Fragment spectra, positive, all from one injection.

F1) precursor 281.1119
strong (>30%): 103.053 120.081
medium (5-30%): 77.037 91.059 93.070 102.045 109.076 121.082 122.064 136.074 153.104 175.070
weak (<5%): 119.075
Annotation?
Likely formula C13H16N2O5 ([M+H]+, ion C13H17N2O5+). tR 0.7 min.
Chance of each structure for C13H16N2O5 [M+H]+: 0.23 H-phe-asp-oh, NC(Cc1ccccc1)C(=O)NC(CC(=O)O)C(=O)O; 0.04 Asp-Phe, NC(CC(=O)O)C(=O)NC(Cc1ccccc1)C(=O)O; 0.03 CC(NC(=O)NC(Cc1ccccc1)C(=O)O)C(=O)O (in silico); 0.70 not listed
Annotated peaks: 175.070 = C6H11N2O4+; 120.081 = C8H10N+; 109.076 = C6H9N2+; 103.053 = C8H7+; 93.070 = C7H9+

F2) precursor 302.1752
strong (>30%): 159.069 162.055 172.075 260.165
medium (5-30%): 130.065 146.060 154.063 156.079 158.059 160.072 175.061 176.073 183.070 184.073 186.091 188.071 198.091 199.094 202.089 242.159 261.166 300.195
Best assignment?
Likely formula C18H23NO3 ([M+H]+, ion C18H24NO3+). tR 6.4 min.
Chance of each structure for C18H23NO3 [M+H]+: 0.13 CCCCCCCc1cc(=O)c2ccccc2n1OC(C)=O (in silico); 0.03 CC(=O)CCCCCCCc1cc(=O)c2ccccc2n1O (in silico); 0.84 not listed
Annotated peaks: 260.165 = C16H22NO2+ loss of C2H2O; 198.091 = C13H12NO+; 188.071 = C11H10NO2+; 186.091 = C12H12NO+; 172.075 = C11H10NO+; 162.055 = C9H8NO2+; 158.059 = C10H8NO+; 146.060 = C9H8NO+; 130.065 = C9H8N+

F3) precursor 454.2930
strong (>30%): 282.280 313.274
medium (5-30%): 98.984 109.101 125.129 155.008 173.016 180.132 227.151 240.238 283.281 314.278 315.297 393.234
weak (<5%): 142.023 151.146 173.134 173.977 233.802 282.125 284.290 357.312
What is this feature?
Lipid: LPE 16:0 (C21H44NO7P, [M+H]+). The spectrum gives chain length, not branching or attachment site. tR 6.7 min.
Annotated peaks: 313.274 = C19H37O3+; 282.280 = C18H36NO+; 109.101 = C8H13+; 98.984 = H4O4P+

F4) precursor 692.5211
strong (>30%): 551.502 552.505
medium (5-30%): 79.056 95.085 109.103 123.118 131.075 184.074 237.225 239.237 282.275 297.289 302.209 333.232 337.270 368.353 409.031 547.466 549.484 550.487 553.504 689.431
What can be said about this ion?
Ion formula C37H75NO8P+; adduct and structure open. tR 8.7 min.
Annotated peaks: 551.502 = C35H67O4+; 368.353 = C23H46NO2+; 239.237 = C16H31O+; 123.118 = C9H15+; 95.085 = C7H11+

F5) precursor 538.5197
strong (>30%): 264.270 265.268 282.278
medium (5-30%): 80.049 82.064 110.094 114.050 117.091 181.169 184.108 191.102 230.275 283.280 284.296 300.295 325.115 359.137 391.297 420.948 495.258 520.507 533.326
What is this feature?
Level 3: Cer 18:1;O2/16:0 | C34H67NO3 | [M+H]+. Double-bond positions are not determined. tR 9.4 min.
Annotated peaks: 520.507 = C34H66NO2+ loss of H2O; 284.296 = C18H38NO+; 282.278 = C18H36NO+; 264.270 = C18H34N+; 117.091 = C6H13O2+; 82.064 = C5H8N+; 80.049 = C5H6N+

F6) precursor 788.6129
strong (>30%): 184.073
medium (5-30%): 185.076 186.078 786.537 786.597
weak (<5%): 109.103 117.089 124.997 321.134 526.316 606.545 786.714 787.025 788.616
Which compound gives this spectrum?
[M+H]+ of PC 36:1, C44H86NO8P (rule-based lipid annotation). tR 9.9 min.
Annotated peaks: 788.616 = precursor; 184.073 = C5H15NO4P+

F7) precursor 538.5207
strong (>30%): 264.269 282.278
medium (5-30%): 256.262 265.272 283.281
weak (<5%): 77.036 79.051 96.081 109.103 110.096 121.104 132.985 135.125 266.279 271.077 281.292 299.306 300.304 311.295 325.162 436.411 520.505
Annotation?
Cer 18:1;O2/16:0, C34H67NO3, [M+H]+; ceramide by its class-specific fragments. Double-bond positions are not determined. tR 10.2 min.
Annotated peaks: 520.505 = C34H66NO2+ loss of H2O; 282.278 = C18H36NO+; 264.269 = C18H34N+; 256.262 = C16H34NO+

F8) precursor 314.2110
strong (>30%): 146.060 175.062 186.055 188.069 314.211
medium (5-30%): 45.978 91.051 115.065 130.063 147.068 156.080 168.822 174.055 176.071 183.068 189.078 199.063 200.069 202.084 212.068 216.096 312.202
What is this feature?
Likely formula C20H27NO2 ([M+H]+, ion C20H28NO2+). tR 10.4 min.
Chance of each structure for C20H27NO2 [M+H]+: 0.13 CCCCCCCCC=CCc1[nH]c2ccccc2c(=O)c1O (in silico); 0.05 1-hydroxy-2-[(Z)-undec-4-enyl]quinolin-4-one, CCCCCCC=CCCCc1cc(=O)c2ccccc2n1O; 0.82 not listed
Annotated peaks: 314.211 = precursor; 188.069 = C11H10NO2+; 186.055 = C11H8NO2+; 176.071 = C10H10NO2+; 174.055 = C10H8NO2+; 156.080 = C11H10N+; 146.060 = C9H8NO+

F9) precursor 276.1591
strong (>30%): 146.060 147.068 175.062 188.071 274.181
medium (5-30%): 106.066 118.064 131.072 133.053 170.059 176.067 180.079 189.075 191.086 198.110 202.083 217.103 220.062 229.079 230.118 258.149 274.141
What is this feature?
Likely formula C16H21NO3 ([M+H]+, ion C16H22NO3+). tR 10.6 min.
Chance of each structure for C16H21NO3 [M+H]+: 0.11 3-hydroxy-2-(7-hydroxyheptyl)-1H-quinolin-4-one, OCCCCCCCc1nc2ccccc2c(O)c1O (in silico); 0.89 not listed
Annotated peaks: 258.149 = C16H20NO2+ loss of H2O; 230.118 = C14H16NO2+ loss of C2H6O; 191.086 = C15H11+ loss of CH11NO3; 188.071 = C11H10NO2+ loss of C5H12O; 146.060 = C9H8NO+; 118.064 = C8H8N+; 106.066 = C7H8N+

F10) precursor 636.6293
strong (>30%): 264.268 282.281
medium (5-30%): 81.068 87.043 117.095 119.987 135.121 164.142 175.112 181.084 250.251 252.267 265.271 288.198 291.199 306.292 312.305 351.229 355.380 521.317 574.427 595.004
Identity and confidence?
Cer 18:1;O2/23:0, C41H81NO3, [M+H]+; ceramide by its class-specific fragments. Double-bond positions are not determined. tR 10.7 min.
Annotated peaks: 282.281 = C18H36NO+; 264.268 = C18H34N+; 252.267 = C17H34N+; 175.112 = C12H15O+

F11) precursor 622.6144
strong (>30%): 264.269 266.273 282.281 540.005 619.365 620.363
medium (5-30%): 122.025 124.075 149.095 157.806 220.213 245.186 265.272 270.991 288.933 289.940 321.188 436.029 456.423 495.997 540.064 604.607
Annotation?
Lipid: Cer 18:1;O2/22:0 (C40H79NO3, [M+H]+). Double-bond positions are not determined. tR 10.7 min.
Annotated peaks: 604.607 = C40H78NO2+ loss of H2O; 282.281 = C18H36NO+; 264.269 = C18H34N+; 149.095 = C10H13O+; 124.075 = C7H10NO+

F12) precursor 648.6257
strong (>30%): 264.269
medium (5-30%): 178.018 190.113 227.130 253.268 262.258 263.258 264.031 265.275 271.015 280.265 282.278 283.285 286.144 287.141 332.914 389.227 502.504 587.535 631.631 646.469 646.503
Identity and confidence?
Fragments are those of a ceramide. Mass fits Cer 18:1;O2/24:1, C42H81NO3, as [M+H]+. tR 10.8 min.
Annotated peaks: 282.278 = C18H36NO+; 280.265 = C18H34NO+; 264.269 = C18H34N+

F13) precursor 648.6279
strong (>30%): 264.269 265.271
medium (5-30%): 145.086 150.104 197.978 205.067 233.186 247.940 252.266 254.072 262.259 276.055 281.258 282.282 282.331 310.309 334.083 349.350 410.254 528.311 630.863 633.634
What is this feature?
Cer 18:1;O2/24:1, C42H81NO3, [M+H]+; ceramide by its class-specific fragments. tR 11.6 min.
Annotated peaks: 310.309 = C20H40NO+; 282.282 = C18H36NO+; 264.269 = C18H34N+; 145.086 = C7H13O3+

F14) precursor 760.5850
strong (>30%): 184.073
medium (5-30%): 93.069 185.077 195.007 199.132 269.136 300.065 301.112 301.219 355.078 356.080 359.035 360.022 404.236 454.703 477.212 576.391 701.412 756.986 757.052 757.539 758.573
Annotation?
[M+H]+ of PC 34:1, C42H82NO8P (rule-based lipid annotation). tR 12.1 min.
Annotated peaks: 269.136 = C14H21O5+; 199.132 = C11H19O3+; 184.073 = C5H15NO4P+; 93.069 = C7H9+

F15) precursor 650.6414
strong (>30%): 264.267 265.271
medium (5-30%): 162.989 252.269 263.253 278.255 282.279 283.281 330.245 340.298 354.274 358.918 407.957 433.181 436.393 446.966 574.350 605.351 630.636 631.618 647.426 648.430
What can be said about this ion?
Lipid: Cer 18:1;O2/24:0 (C42H83NO3, [M+H]+). tR 12.1 min.
Annotated peaks: 282.279 = C18H36NO+; 264.267 = C18H34N+; 252.269 = C17H34N+

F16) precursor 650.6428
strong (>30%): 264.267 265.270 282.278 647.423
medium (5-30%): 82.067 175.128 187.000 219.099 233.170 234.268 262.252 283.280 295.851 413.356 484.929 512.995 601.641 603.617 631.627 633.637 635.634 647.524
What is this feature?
[M+H]+ of Cer 18:1;O2/24:0, C42H83NO3 (rule-based lipid annotation). Double-bond positions are not determined. tR 12.5 min.
Annotated peaks: 282.278 = C18H36NO+; 264.267 = C18H34N+; 262.252 = C18H32N+

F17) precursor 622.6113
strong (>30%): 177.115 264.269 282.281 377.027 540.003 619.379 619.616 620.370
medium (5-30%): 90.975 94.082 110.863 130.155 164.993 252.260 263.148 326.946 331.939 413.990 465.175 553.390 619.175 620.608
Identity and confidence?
[M+H]+ of Cer 18:1;O2/22:0, C40H79NO3 (rule-based lipid annotation). tR 13.1 min.
Annotated peaks: 282.281 = C18H36NO+; 264.269 = C18H34N+

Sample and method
Organism listed for the study: Homo sapiens
MS platform: maXis
Study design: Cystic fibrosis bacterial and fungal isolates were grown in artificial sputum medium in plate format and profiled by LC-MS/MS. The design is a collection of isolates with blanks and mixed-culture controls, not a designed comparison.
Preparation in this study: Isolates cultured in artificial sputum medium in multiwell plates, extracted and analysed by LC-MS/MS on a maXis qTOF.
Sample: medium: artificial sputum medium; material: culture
Data set: CF Strains ASM Media
Accession: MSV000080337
